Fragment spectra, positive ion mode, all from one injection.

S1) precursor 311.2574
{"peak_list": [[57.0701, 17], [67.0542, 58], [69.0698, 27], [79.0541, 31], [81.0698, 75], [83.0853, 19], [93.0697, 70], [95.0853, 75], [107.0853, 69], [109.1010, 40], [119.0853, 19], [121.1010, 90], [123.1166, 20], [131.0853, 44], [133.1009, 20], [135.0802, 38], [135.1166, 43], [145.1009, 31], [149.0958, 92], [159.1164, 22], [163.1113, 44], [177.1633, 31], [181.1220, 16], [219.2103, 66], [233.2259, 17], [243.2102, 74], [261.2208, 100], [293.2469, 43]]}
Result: Ion formula C19H35O3+; adduct and structure open. It comes off at 388 s.
Annotated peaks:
57.0701: C4H9+
67.0542: C5H7+
69.0698: C5H9+
79.0541: C6H7+
81.0698: C6H9+
83.0853: C6H11+
93.0697: C7H9+
95.0853: C7H11+
107.0853: C8H11+
109.1010: C8H13+
119.0853: C9H11+
121.1010: C9H13+
123.1166: C9H15+
131.0853: C10H11+
133.1009: C10H13+
135.0802: C9H11O+
135.1166: C10H15+
145.1009: C11H13+
149.0958: C10H13O+
159.1164: C12H15+
163.1113: C11H15O+
177.1633: C13H21+
181.1220: C11H17O2+
219.2103: C16H27+ (loss of C3H8O3)
233.2259: C17H29+ (loss of C2H6O3)
243.2102: C18H27+ (loss of CH8O3)
261.2208: C18H29O+ (loss of CH6O2)
293.2469: C19H33O2+ (loss of H2O)

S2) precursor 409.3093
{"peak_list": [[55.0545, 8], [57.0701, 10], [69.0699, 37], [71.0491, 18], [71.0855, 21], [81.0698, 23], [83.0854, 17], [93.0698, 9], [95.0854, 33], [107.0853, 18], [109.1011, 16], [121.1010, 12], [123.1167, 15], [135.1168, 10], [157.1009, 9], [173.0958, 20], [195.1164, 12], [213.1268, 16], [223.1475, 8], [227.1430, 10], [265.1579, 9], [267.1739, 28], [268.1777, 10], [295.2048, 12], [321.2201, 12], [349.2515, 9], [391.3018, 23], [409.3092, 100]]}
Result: Ion formula C28H41O2+; adduct and structure open. It comes off at 391 s.
Annotated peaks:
55.0545: C4H7+
57.0701: C4H9+
69.0699: C5H9+
71.0491: C4H7O+
71.0855: C5H11+
81.0698: C6H9+
83.0854: C6H11+
93.0698: C7H9+
95.0854: C7H11+
107.0853: C8H11+
109.1011: C8H13+
121.1010: C9H13+
123.1167: C9H15+
135.1168: C10H15+
157.1009: C12H13+
173.0958: C12H13O+
195.1164: C15H15+
213.1268: C15H17O+
223.1475: C17H19+
227.1430: C16H19O+
265.1579: C19H21O+
267.1739: C19H23O+
295.2048: C21H27O+
321.2201: C23H29O+ (loss of C5H12O)
349.2515: C25H33O+ (loss of C3H8O)
409.3092: precursor

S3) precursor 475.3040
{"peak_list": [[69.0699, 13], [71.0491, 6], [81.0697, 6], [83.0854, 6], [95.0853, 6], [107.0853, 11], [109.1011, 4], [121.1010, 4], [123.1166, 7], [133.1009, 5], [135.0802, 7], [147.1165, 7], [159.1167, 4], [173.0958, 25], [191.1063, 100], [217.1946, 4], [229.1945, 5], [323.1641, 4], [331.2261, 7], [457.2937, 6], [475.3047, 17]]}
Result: Ion formula C28H43O6+; adduct and structure open. It comes off at 391 s.
Annotated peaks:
69.0699: C5H9+
71.0491: C4H7O+
81.0697: C6H9+
83.0854: C6H11+
95.0853: C7H11+
107.0853: C8H11+
109.1011: C8H13+
121.1010: C9H13+
123.1166: C9H15+
133.1009: C10H13+
135.0802: C9H11O+
147.1165: C11H15+
159.1167: C12H15+
173.0958: C12H13O+
191.1063: C12H15O2+
217.1946: C16H25+
229.1945: C17H25+
331.2261: C21H31O3+
457.2937: C28H41O5+ (loss of H2O)
475.3047: precursor

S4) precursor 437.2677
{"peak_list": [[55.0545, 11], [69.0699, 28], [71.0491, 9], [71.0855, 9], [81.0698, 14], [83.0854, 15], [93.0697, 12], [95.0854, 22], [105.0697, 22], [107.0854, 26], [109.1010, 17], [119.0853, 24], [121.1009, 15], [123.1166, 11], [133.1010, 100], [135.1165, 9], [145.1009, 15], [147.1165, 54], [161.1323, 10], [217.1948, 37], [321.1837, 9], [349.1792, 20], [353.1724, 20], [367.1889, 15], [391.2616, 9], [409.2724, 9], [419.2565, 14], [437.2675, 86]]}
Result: Ion formula C28H37O4+; adduct and structure open. It comes off at 387 s.
Annotated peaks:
55.0545: C4H7+
69.0699: C5H9+
71.0491: C4H7O+
71.0855: C5H11+
81.0698: C6H9+
83.0854: C6H11+
93.0697: C7H9+
95.0854: C7H11+
105.0697: C8H9+
107.0854: C8H11+
109.1010: C8H13+
119.0853: C9H11+
121.1009: C9H13+
123.1166: C9H15+
133.1010: C10H13+
135.1165: C10H15+
145.1009: C11H13+
147.1165: C11H15+
161.1323: C12H17+
217.1948: C16H25+
321.1837: C22H25O2+
349.1792: C23H25O3+ (loss of C5H12O)
367.1889: C23H27O4+ (loss of C5H10)
391.2616: C27H35O2+ (loss of CH2O2)
409.2724: C27H37O3+ (loss of CO)
419.2565: C28H35O3+ (loss of H2O)
437.2675: precursor

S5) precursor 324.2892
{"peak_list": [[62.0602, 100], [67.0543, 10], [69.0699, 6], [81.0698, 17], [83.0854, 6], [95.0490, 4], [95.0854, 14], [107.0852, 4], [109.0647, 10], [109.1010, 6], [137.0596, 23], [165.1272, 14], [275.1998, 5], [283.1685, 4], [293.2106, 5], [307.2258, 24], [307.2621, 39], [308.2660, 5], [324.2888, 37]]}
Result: [M+H]+ of NAE 18:2, C20H37NO2 (rule-based lipid annotation). It comes off at 397 s.
Annotated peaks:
62.0602: C2H8NO+
67.0543: C5H7+
69.0699: C5H9+
81.0698: C6H9+
83.0854: C6H11+
95.0490: C6H7O+
95.0854: C7H11+
107.0852: C8H11+
109.0647: C7H9O+
109.1010: C8H13+
137.0596: C8H9O2+
165.1272: C11H17O+
307.2621: C20H35O2+ (loss of NH3)
324.2888: precursor

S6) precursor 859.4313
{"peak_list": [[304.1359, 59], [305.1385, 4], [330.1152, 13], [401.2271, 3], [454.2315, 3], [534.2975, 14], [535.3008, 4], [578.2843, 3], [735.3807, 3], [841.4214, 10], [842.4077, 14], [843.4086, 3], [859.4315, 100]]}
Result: No confident match or formula. It comes off at 385 s.

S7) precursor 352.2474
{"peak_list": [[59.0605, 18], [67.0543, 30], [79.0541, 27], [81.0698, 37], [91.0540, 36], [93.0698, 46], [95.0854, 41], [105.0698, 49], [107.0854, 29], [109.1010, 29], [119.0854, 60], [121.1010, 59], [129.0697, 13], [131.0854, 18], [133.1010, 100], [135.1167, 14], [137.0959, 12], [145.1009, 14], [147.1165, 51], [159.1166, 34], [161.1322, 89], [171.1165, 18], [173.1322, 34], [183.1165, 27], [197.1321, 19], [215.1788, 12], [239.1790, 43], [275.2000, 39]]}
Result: C20H34NO4+; most likely C20H30O4 as [M+NH4]+. No structure assigned. It comes off at 399 s.
Annotated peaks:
67.0543: C5H7+
79.0541: C6H7+
81.0698: C6H9+
91.0540: C7H7+
93.0698: C7H9+
95.0854: C7H11+
105.0698: C8H9+
107.0854: C8H11+
109.1010: C8H13+
119.0854: C9H11+
121.1010: C9H13+
129.0697: C10H9+
131.0854: C10H11+
133.1010: C10H13+
135.1167: C10H15+
137.0959: C9H13O+
145.1009: C11H13+
147.1165: C11H15+
159.1166: C12H15+
161.1322: C12H17+
171.1165: C13H15+
173.1322: C13H17+
183.1165: C14H15+
215.1788: C16H23+
239.1790: C18H23+
275.2000: C18H27O2+ (loss of C2H7NO2)

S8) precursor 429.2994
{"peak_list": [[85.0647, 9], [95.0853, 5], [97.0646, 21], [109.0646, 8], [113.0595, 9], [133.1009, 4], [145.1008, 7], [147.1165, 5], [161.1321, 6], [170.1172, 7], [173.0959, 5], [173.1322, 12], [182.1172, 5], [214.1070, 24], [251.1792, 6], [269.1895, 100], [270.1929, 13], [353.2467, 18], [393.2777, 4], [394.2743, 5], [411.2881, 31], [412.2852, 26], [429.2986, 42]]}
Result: Ion formula C27H41O4+; adduct and structure open. Class: Steroids and steroid derivatives. It comes off at 398 s.
Annotated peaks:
85.0647: C5H9O+
95.0853: C7H11+
97.0646: C6H9O+
109.0646: C7H9O+
113.0595: C6H9O2+
133.1009: C10H13+
145.1008: C11H13+
147.1165: C11H15+
161.1321: C12H17+
173.0959: C12H13O+
173.1322: C13H17+
251.1792: C19H23+
269.1895: C19H25O+
353.2467: C24H33O2+ (loss of C3H8O2)
393.2777: C27H37O2+ (loss of 2 H2O)
411.2881: C27H39O3+ (loss of H2O)
429.2986: precursor

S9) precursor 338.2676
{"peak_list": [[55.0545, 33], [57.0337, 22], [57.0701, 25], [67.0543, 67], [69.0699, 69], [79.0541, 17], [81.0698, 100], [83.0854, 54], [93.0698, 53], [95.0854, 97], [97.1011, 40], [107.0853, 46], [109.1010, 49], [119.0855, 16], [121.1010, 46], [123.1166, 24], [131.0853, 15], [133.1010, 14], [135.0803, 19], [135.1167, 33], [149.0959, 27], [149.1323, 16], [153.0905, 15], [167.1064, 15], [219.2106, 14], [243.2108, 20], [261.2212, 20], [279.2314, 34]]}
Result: Ion formula C20H36NO3+; adduct and structure open. It comes off at 390 s.
Annotated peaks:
55.0545: C4H7+
57.0337: C3H5O+
57.0701: C4H9+
67.0543: C5H7+
69.0699: C5H9+
79.0541: C6H7+
81.0698: C6H9+
83.0854: C6H11+
93.0698: C7H9+
95.0854: C7H11+
97.1011: C7H13+
107.0853: C8H11+
109.1010: C8H13+
119.0855: C9H11+
121.1010: C9H13+
123.1166: C9H15+
131.0853: C10H11+
133.1010: C10H13+
135.0803: C9H11O+
135.1167: C10H15+
149.0959: C10H13O+
149.1323: C11H17+
153.0905: C9H13O2+
167.1064: C10H15O2+
219.2106: C16H27+
243.2108: C18H27+ (loss of C2H9NO3)
261.2212: C18H29O+ (loss of C2H7NO2)
279.2314: C18H31O2+ (loss of C2H5NO)

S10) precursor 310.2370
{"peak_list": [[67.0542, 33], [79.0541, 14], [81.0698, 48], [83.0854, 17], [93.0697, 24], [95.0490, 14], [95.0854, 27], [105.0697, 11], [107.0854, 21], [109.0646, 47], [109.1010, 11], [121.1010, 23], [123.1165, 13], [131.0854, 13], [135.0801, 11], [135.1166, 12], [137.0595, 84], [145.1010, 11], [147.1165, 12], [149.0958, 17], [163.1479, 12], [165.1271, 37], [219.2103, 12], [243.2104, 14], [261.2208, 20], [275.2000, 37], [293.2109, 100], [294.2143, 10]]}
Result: Ion formula C18H32NO3+; adduct and structure open. It comes off at 396 s.
Annotated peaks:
67.0542: C5H7+
79.0541: C6H7+
81.0698: C6H9+
83.0854: C6H11+
93.0697: C7H9+
95.0490: C6H7O+
95.0854: C7H11+
105.0697: C8H9+
107.0854: C8H11+
109.0646: C7H9O+
109.1010: C8H13+
121.1010: C9H13+
123.1165: C9H15+
131.0854: C10H11+
135.0801: C9H11O+
135.1166: C10H15+
137.0595: C8H9O2+
145.1010: C11H13+
147.1165: C11H15+
149.0958: C10H13O+
163.1479: C12H19+
165.1271: C11H17O+
219.2103: C16H27+ (loss of C2H5NO3)
275.2000: C18H27O2+ (loss of H2O + NH3)
293.2109: C18H29O3+ (loss of NH3)

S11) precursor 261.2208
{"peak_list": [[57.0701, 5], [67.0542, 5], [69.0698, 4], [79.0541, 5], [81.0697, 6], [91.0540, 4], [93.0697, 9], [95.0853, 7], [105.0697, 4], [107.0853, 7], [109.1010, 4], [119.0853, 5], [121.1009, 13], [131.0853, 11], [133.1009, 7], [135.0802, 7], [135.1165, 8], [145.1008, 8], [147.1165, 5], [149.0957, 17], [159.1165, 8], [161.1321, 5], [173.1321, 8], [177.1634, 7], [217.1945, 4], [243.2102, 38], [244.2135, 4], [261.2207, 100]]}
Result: Ion formula C18H29O+; adduct and structure open. It comes off at 388 s.
Annotated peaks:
57.0701: C4H9+
67.0542: C5H7+
69.0698: C5H9+
79.0541: C6H7+
81.0697: C6H9+
91.0540: C7H7+
93.0697: C7H9+
95.0853: C7H11+
105.0697: C8H9+
107.0853: C8H11+
109.1010: C8H13+
119.0853: C9H11+
121.1009: C9H13+
131.0853: C10H11+
133.1009: C10H13+
135.0802: C9H11O+
135.1165: C10H15+
145.1008: C11H13+
147.1165: C11H15+
149.0957: C10H13O+
159.1165: C12H15+
161.1321: C12H17+
173.1321: C13H17+ (loss of C5H12O)
177.1634: C13H21+ (loss of C5H8O)
217.1945: C16H25+ (loss of C2H4O)
243.2102: C18H27+ (loss of H2O)
261.2207: precursor

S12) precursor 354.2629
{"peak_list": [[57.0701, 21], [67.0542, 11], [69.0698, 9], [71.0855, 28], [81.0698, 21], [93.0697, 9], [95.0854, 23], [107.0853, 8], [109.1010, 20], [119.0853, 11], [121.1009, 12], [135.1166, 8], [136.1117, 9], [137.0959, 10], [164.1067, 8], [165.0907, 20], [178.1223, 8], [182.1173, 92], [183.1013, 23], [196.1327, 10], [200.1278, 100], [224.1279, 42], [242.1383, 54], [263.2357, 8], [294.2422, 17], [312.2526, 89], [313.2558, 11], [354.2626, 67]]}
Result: Ion formula C20H36NO4+; adduct and structure open. It comes off at 394 s.
Annotated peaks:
57.0701: C4H9+
67.0542: C5H7+
69.0698: C5H9+
71.0855: C5H11+
81.0698: C6H9+
93.0697: C7H9+
95.0854: C7H11+
107.0853: C8H11+
109.1010: C8H13+
119.0853: C9H11+
121.1009: C9H13+
135.1166: C10H15+
136.1117: C9H14N+
137.0959: C9H13O+
164.1067: C10H14NO+
165.0907: C10H13O2+
178.1223: C11H16NO+
182.1173: C10H16NO2+
183.1013: C10H15O3+
196.1327: C11H18NO2+
200.1278: C10H18NO3+
224.1279: C12H18NO3+
242.1383: C12H20NO4+
263.2357: C18H31O+ (loss of C2H5NO3)
294.2422: C18H32NO2+ (loss of C2H4O2)
312.2526: C18H34NO3+ (loss of C2H2O)
354.2626: precursor

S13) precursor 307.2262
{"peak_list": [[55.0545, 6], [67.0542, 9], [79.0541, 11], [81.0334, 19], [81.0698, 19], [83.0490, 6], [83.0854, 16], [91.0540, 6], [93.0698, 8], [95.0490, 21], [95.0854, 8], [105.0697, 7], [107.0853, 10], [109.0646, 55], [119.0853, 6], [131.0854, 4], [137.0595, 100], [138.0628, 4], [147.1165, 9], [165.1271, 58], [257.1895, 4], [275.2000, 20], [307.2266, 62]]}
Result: Ion formula C19H31O3+; adduct and structure open. It comes off at 398 s.
Annotated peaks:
55.0545: C4H7+
67.0542: C5H7+
79.0541: C6H7+
81.0334: C5H5O+
81.0698: C6H9+
83.0490: C5H7O+
83.0854: C6H11+
91.0540: C7H7+
93.0698: C7H9+
95.0490: C6H7O+
95.0854: C7H11+
105.0697: C8H9+
107.0853: C8H11+
109.0646: C7H9O+
119.0853: C9H11+
131.0854: C10H11+
137.0595: C8H9O2+
147.1165: C11H15+
165.1271: C11H17O+
257.1895: C18H25O+ (loss of CH6O2)
275.2000: C18H27O2+ (loss of CH4O)
307.2266: precursor

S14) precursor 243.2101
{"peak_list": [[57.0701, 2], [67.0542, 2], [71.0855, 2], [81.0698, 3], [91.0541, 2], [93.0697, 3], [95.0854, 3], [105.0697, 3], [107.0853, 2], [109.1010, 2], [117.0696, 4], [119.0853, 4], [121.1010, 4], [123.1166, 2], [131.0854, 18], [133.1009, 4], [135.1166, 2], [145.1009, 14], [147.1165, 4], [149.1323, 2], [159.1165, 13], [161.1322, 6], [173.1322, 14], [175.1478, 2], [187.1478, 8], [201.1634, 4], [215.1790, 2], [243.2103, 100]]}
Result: Ion formula C18H27+; adduct and structure open. Co-elutes with S9, which gives this ion as a fragment: possibly formed in the source. It comes off at 389 s.
Annotated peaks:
57.0701: C4H9+
67.0542: C5H7+
71.0855: C5H11+
81.0698: C6H9+
91.0541: C7H7+
93.0697: C7H9+
95.0854: C7H11+
105.0697: C8H9+
107.0853: C8H11+
109.1010: C8H13+
117.0696: C9H9+
119.0853: C9H11+
121.1010: C9H13+
123.1166: C9H15+
131.0854: C10H11+
133.1009: C10H13+
135.1166: C10H15+
145.1009: C11H13+ (loss of C7H14)
147.1165: C11H15+ (loss of C7H12)
149.1323: C11H17+ (loss of C7H10)
159.1165: C12H15+ (loss of C6H12)
161.1322: C12H17+ (loss of C6H10)
173.1322: C13H17+ (loss of C5H10)
175.1478: C13H19+ (loss of C5H8)
187.1478: C14H19+ (loss of C4H8)
201.1634: C15H21+ (loss of C3H6)
215.1790: C16H23+ (loss of C2H4)
243.2103: precursor

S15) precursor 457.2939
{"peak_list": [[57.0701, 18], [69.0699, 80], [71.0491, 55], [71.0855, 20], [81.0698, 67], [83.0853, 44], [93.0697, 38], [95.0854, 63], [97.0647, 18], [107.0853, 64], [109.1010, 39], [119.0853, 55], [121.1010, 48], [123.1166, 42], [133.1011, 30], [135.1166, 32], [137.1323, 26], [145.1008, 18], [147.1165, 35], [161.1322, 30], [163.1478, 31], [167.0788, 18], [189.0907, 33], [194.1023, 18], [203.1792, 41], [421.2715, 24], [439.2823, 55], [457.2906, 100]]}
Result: Unassigned. It comes off at 386 s.

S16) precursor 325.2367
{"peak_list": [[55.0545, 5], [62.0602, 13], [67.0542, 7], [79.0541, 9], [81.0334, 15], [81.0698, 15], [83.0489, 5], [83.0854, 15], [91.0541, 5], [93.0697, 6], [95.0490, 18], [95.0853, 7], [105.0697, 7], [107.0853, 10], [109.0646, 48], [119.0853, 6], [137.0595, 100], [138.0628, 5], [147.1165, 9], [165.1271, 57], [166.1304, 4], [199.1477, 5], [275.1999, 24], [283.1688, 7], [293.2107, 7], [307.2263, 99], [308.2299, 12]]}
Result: Ion formula C19H33O4+; adduct and structure open. It comes off at 394 s.
Annotated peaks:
55.0545: C4H7+
67.0542: C5H7+
79.0541: C6H7+
81.0334: C5H5O+
81.0698: C6H9+
83.0489: C5H7O+
83.0854: C6H11+
91.0541: C7H7+
93.0697: C7H9+
95.0490: C6H7O+
95.0853: C7H11+
105.0697: C8H9+
107.0853: C8H11+
109.0646: C7H9O+
119.0853: C9H11+
137.0595: C8H9O2+
147.1165: C11H15+
165.1271: C11H17O+
275.1999: C18H27O2+ (loss of CH6O2)
293.2107: C18H29O3+ (loss of CH4O)
307.2263: C19H31O3+ (loss of H2O)

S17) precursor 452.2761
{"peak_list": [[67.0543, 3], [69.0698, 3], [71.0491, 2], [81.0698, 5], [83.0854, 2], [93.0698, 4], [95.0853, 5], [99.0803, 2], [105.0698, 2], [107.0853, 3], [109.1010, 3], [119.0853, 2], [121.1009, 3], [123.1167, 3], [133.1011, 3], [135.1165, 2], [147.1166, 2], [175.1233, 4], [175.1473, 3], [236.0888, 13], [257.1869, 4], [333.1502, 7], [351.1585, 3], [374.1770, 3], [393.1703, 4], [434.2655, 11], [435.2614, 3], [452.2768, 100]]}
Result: C26H39NNaO4+; most likely C26H39NO4 as [M+Na]+. No structure assigned. It comes off at 385 s.
Annotated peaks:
67.0543: C5H7+
69.0698: C5H9+
71.0491: C4H7O+
81.0698: C6H9+
83.0854: C6H11+
93.0698: C7H9+
95.0853: C7H11+
99.0803: C6H11O+
105.0698: C8H9+
107.0853: C8H11+
109.1010: C8H13+
119.0853: C9H11+
121.1009: C9H13+
123.1167: C9H15+
133.1011: C10H13+
135.1165: C10H15+
147.1166: C11H15+
175.1473: C13H19+
236.0888: C10H15NNaO4+
257.1869: C16H26NaO+
434.2655: C26H37NNaO3+ (loss of H2O)
452.2768: precursor

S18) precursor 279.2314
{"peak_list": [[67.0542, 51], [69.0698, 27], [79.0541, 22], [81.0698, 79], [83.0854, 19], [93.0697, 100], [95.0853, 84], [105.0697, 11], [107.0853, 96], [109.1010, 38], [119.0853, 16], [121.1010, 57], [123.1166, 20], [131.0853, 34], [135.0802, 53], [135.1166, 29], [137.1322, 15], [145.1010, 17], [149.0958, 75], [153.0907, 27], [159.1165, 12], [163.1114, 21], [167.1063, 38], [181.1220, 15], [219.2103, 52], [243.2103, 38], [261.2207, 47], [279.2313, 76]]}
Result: Ion formula C18H31O2+; adduct and structure open. Class: Fatty Acyls. It comes off at 391 s.
Annotated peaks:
67.0542: C5H7+
69.0698: C5H9+
79.0541: C6H7+
81.0698: C6H9+
83.0854: C6H11+
93.0697: C7H9+
95.0853: C7H11+
105.0697: C8H9+
107.0853: C8H11+
109.1010: C8H13+
119.0853: C9H11+
121.1010: C9H13+
123.1166: C9H15+
131.0853: C10H11+
135.0802: C9H11O+
135.1166: C10H15+
137.1322: C10H17+
145.1010: C11H13+
149.0958: C10H13O+
153.0907: C9H13O2+
163.1114: C11H15O+
167.1063: C10H15O2+
181.1220: C11H17O2+ (loss of C7H14)
219.2103: C16H27+ (loss of C2H4O2)
243.2103: C18H27+ (loss of 2 H2O)
261.2207: C18H29O+ (loss of H2O)
279.2313: precursor

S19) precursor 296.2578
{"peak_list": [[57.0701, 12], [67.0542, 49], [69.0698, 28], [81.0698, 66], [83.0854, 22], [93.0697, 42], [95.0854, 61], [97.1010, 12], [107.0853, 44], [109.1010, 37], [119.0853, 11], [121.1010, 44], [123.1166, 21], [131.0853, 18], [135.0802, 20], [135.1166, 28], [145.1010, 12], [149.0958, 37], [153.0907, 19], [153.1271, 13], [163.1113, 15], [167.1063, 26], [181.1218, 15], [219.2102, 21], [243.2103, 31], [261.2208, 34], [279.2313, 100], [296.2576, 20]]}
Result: Ion formula C18H34NO2+; adduct and structure open. It comes off at 390 s.
Annotated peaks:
57.0701: C4H9+
67.0542: C5H7+
69.0698: C5H9+
81.0698: C6H9+
83.0854: C6H11+
93.0697: C7H9+
95.0854: C7H11+
97.1010: C7H13+
107.0853: C8H11+
109.1010: C8H13+
119.0853: C9H11+
121.1010: C9H13+
123.1166: C9H15+
131.0853: C10H11+
135.0802: C9H11O+
135.1166: C10H15+
145.1010: C11H13+
149.0958: C10H13O+
153.0907: C9H13O2+
153.1271: C10H17O+
167.1063: C10H15O2+
181.1218: C11H17O2+
219.2102: C16H27+ (loss of C2H7NO2)
243.2103: C18H27+ (loss of 2 H2O + NH3)
261.2208: C18H29O+ (loss of H2O + NH3)
279.2313: C18H31O2+ (loss of NH3)
296.2576: precursor

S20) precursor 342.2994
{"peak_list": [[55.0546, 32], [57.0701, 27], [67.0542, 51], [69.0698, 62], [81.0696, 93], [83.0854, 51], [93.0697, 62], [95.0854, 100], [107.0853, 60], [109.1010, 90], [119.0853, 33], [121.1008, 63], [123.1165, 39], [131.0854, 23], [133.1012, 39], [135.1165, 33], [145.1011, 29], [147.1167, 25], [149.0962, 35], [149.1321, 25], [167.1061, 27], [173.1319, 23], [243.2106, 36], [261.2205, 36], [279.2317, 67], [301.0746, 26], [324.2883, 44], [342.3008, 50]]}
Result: Ion formula C20H40NO3+; adduct and structure open. It comes off at 389 s.
Annotated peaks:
55.0546: C4H7+
57.0701: C4H9+
67.0542: C5H7+
69.0698: C5H9+
81.0696: C6H9+
83.0854: C6H11+
93.0697: C7H9+
95.0854: C7H11+
107.0853: C8H11+
109.1010: C8H13+
119.0853: C9H11+
121.1008: C9H13+
123.1165: C9H15+
131.0854: C10H11+
133.1012: C10H13+
135.1165: C10H15+
145.1011: C11H13+
147.1167: C11H15+
149.0962: C10H13O+
149.1321: C11H17+
167.1061: C10H15O2+
173.1319: C13H17+
243.2106: C18H27+ (loss of C2H13NO3)
261.2205: C18H29O+ (loss of C2H11NO2)
279.2317: C18H31O2+ (loss of C2H9NO)
324.2883: C20H38NO2+ (loss of H2O)
342.3008: precursor

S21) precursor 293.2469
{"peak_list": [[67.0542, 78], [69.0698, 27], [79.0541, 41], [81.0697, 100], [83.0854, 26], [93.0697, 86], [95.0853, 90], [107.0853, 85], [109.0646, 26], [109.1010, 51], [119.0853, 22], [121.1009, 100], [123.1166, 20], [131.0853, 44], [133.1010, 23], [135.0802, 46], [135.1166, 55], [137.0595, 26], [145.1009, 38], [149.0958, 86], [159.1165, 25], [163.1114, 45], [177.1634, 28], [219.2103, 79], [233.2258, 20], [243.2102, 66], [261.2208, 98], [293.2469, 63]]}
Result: Ion formula C19H33O2+; adduct and structure open. Class: Fatty Acyls. It comes off at 388 s.
Annotated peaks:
67.0542: C5H7+
69.0698: C5H9+
79.0541: C6H7+
81.0697: C6H9+
83.0854: C6H11+
93.0697: C7H9+
95.0853: C7H11+
107.0853: C8H11+
109.0646: C7H9O+
109.1010: C8H13+
119.0853: C9H11+
121.1009: C9H13+
123.1166: C9H15+
131.0853: C10H11+
133.1010: C10H13+
135.0802: C9H11O+
135.1166: C10H15+
137.0595: C8H9O2+
145.1009: C11H13+
149.0958: C10H13O+
159.1165: C12H15+
163.1114: C11H15O+
177.1634: C13H21+
219.2103: C16H27+ (loss of C3H6O2)
233.2258: C17H29+ (loss of C2H4O2)
243.2102: C18H27+ (loss of CH6O2)
261.2208: C18H29O+ (loss of CH4O)
293.2469: precursor

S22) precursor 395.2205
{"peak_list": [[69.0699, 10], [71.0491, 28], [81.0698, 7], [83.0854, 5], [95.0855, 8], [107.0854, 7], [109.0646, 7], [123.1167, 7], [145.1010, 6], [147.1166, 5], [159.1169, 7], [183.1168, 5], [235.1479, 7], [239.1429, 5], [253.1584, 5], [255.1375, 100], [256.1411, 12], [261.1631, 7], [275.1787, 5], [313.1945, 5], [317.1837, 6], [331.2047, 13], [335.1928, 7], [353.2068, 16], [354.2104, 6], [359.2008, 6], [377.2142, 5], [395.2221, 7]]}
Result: C25H31O4+; most likely C25H30O4 as [M+H]+. No structure assigned. It comes off at 385 s.
Annotated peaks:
69.0699: C5H9+
71.0491: C4H7O+
81.0698: C6H9+
83.0854: C6H11+
95.0855: C7H11+
107.0854: C8H11+
109.0646: C7H9O+
123.1167: C9H15+
145.1010: C11H13+
147.1166: C11H15+
159.1169: C12H15+
183.1168: C14H15+
235.1479: C18H19+
239.1429: C17H19O+
253.1584: C18H21O+
255.1375: C17H19O2+
261.1631: C20H21+
275.1787: C21H23+
313.1945: C24H25+ (loss of CH6O4)
331.2047: C24H27O+ (loss of CH2O2 + H2O)
359.2008: C25H27O2+ (loss of 2 H2O)
395.2221: precursor

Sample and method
Sample origin: Alternaria
MS platform: Q Exactive
Material: fungal culture extract
Extract: ethyl acetate
Time: 3 weeks
Method: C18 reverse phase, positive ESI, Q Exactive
Data set: Chemical and Genetic Fungal Diversity
